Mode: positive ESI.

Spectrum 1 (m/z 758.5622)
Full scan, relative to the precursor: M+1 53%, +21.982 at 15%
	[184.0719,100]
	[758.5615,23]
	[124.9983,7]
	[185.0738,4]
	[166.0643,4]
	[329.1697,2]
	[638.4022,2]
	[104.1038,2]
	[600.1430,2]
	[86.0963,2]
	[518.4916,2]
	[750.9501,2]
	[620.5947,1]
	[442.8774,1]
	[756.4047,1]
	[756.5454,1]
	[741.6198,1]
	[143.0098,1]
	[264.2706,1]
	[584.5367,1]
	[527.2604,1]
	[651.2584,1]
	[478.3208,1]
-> Lipid: PC 34:2 (C42H80NO8P, [M+H]+). Elutes at 11.9 min. Energy setting: 20.
Peak formulas, by exact mass: 758.5615 = C42H81NO8P+ precursor; 184.0719 = C5H15NO4P+; 124.9983 = C2H6O4P+

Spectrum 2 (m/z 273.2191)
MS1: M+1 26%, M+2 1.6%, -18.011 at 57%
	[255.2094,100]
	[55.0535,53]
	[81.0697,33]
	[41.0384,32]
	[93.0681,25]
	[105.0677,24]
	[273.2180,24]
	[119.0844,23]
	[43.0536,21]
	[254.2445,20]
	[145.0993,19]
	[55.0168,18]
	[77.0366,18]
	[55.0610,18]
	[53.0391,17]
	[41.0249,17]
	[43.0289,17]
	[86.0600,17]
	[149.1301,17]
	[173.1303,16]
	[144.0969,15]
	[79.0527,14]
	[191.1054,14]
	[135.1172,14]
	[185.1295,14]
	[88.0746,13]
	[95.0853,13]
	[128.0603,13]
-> Ion formula C19H29O+; adduct and structure open. Confidence 0.99. Elutes at 11.8 min. Energy setting: 20.
Candidates, with the chance of each: 5a-Androst-3-en-17-one, CC12CCC3C(CCC4C=CCCC43C)C1CCC2=O as [M+H]+ (0.08); androst-5-en-3beta,17beta-diol, CC12CCC(O)CC1=CCC1C2CCC2(C)C(O)CCC12 as [M+H-H2O]+ (0.03); not listed (0.89)
Peak formulas, by exact mass: 273.2180 = C19H29O+ precursor; 255.2094 = C19H27+ (H2O lost); 173.1303 = C13H17+; 145.0993 = C11H13+; 128.0603 = C10H8+•; 119.0844 = C9H11+; 95.0853 = C7H11+; 81.0697 = C6H9+; 79.0527 = C6H7+; 55.0535 = C4H7+; 55.0168 = C3H3O+; 53.0391 = C4H5+; 43.0536 = C3H7+; 41.0384 = C3H5+

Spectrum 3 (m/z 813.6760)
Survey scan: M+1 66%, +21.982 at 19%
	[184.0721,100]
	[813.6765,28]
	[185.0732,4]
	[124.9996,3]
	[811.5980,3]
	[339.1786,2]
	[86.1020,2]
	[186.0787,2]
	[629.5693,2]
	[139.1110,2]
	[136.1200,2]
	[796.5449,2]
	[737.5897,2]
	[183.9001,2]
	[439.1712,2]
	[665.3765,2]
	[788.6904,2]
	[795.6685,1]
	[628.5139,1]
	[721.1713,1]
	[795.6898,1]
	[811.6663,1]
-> Level 3: SM 42:2;O2 | C47H93N2O6P | [M+H]+. Only the total of carbons and double bonds is known. Elutes at 11.9 min. Energy setting: 20.
Peak formulas, by exact mass: 813.6765 = C47H94N2O6P+ precursor; 184.0721 = C5H15NO4P+

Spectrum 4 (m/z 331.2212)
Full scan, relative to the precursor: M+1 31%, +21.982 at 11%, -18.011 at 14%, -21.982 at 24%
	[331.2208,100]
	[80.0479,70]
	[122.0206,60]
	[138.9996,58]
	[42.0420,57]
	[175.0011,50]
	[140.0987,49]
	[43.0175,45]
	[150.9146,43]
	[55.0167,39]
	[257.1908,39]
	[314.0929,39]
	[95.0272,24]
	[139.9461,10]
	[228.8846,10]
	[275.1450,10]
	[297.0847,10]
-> No confident match or formula. Elutes at 11.8 min. Energy setting: 20.

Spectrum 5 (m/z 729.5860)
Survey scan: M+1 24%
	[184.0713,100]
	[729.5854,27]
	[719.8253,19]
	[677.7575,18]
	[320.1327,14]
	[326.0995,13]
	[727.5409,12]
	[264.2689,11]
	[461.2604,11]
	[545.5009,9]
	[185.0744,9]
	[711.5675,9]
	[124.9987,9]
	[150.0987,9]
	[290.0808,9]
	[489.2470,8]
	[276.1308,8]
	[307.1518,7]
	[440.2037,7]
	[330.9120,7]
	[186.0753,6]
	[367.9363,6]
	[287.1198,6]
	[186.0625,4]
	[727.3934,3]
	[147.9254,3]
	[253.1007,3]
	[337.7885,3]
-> Level 3: SM 36:2;O2 | C41H81N2O6P | [M+H]+. Sum composition; the individual chains are not resolved. Elutes at 11.8 min. Energy setting: 20.
Peak formulas, by exact mass: 729.5854 = C41H82N2O6P+ precursor; 184.0713 = C5H15NO4P+; 124.9987 = C2H6O4P+

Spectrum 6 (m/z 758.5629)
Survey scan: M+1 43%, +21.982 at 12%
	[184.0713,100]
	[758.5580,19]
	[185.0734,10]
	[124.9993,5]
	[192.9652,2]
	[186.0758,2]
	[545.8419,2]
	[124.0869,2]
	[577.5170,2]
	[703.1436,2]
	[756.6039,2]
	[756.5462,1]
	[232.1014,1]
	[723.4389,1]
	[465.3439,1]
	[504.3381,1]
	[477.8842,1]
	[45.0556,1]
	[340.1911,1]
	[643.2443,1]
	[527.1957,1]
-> Lipid: PC 34:2 (C42H80NO8P, [M+H]+). Elutes at 11.9 min. Energy setting: 20.
Peak formulas, by exact mass: 758.5580 = C42H81NO8P+ precursor; 184.0713 = C5H15NO4P+; 124.9993 = C2H6O4P+

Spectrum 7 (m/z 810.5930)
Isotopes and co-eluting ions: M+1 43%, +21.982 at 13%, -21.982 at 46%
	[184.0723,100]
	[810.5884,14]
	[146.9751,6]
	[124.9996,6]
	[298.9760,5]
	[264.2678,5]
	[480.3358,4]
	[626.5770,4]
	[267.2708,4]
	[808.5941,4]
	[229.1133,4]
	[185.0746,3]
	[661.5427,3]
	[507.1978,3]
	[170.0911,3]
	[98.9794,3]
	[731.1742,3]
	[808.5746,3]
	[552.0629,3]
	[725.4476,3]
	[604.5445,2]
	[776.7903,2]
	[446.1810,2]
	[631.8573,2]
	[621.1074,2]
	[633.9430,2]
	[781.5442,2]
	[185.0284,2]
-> Level 3: PC 38:4 | C46H84NO8P | [M+H]+. Sum composition; the individual chains are not resolved. Elutes at 11.9 min. Energy setting: 20.
Peak formulas, by exact mass: 810.5884 = C46H85NO8P+ precursor; 184.0723 = C5H15NO4P+; 124.9996 = C2H6O4P+

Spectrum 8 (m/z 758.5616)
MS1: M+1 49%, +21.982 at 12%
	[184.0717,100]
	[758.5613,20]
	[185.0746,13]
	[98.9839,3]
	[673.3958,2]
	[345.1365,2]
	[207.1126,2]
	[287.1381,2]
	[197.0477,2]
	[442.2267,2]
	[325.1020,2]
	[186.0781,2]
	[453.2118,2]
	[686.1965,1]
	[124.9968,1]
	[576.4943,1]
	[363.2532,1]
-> Fragments are those of a phosphatidylcholine. Mass fits PC 34:2, C42H80NO8P, as [M+H]+. Elutes at 11.9 min. Energy setting: 20.
Peak formulas, by exact mass: 758.5613 = C42H81NO8P+ precursor; 184.0717 = C5H15NO4P+

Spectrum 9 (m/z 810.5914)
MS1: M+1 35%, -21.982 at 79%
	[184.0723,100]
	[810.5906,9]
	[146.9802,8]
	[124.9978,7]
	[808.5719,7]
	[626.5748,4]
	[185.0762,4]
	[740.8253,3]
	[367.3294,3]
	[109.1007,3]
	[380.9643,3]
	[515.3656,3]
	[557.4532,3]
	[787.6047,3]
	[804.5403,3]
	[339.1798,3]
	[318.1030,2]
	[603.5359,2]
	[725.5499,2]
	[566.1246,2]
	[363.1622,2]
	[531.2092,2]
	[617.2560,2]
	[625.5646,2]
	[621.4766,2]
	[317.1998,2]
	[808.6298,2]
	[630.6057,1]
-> C46H85NO8P+; most likely C46H84NO8P as [M+H]+. No structure assigned. Likely class: Glycerophospholipids. Confidence 0.95. Elutes at 11.9 min. Energy setting: 20.
Peak formulas, by exact mass: 810.5906 = C46H85NO8P+ precursor; 184.0723 = C5H15NO4P+

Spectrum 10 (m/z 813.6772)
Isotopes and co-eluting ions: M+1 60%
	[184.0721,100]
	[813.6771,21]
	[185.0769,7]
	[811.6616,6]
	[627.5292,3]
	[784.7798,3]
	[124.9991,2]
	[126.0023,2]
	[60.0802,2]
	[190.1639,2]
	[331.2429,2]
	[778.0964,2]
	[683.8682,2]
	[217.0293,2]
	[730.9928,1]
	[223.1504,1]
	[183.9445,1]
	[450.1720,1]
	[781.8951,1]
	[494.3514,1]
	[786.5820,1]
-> SM 42:2;O2, C47H93N2O6P, [M+H]+; sphingomyelin by its class-specific fragments. Elutes at 11.9 min. Energy setting: 20.
Peak formulas, by exact mass: 813.6771 = C47H94N2O6P+ precursor; 184.0721 = C5H15NO4P+

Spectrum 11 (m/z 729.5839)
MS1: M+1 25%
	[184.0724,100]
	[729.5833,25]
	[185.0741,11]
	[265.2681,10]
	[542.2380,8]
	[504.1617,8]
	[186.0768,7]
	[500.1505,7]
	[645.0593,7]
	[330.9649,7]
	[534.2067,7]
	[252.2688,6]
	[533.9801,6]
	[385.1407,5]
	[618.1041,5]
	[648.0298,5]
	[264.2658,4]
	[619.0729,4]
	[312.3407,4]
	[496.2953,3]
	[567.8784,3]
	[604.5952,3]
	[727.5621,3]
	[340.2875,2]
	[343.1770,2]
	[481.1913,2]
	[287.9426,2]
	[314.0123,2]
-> sphingomyelin; SM 36:2;O2; C41H81N2O6P; [M+H]+. Elutes at 11.9 min. Energy setting: 20.
Peak formulas, by exact mass: 729.5833 = C41H82N2O6P+ precursor; 264.2658 = C18H34N+; 184.0724 = C5H15NO4P+

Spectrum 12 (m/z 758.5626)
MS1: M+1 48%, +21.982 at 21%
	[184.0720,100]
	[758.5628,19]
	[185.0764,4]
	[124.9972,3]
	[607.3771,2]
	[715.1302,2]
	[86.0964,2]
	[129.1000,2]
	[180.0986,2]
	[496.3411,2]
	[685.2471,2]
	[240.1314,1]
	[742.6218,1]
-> PC 34:2, C42H80NO8P, [M+H]+; phosphatidylcholine by its class-specific fragments. Only the total of carbons and double bonds is known. Elutes at 11.7 min. Energy setting: 20.
Peak formulas, by exact mass: 758.5628 = C42H81NO8P+ precursor; 184.0720 = C5H15NO4P+

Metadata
Organism: Homo sapiens
Instrument: Bruker TIMS tof MS
Extract: FASP residue (concentrate)
Material: urine
Sample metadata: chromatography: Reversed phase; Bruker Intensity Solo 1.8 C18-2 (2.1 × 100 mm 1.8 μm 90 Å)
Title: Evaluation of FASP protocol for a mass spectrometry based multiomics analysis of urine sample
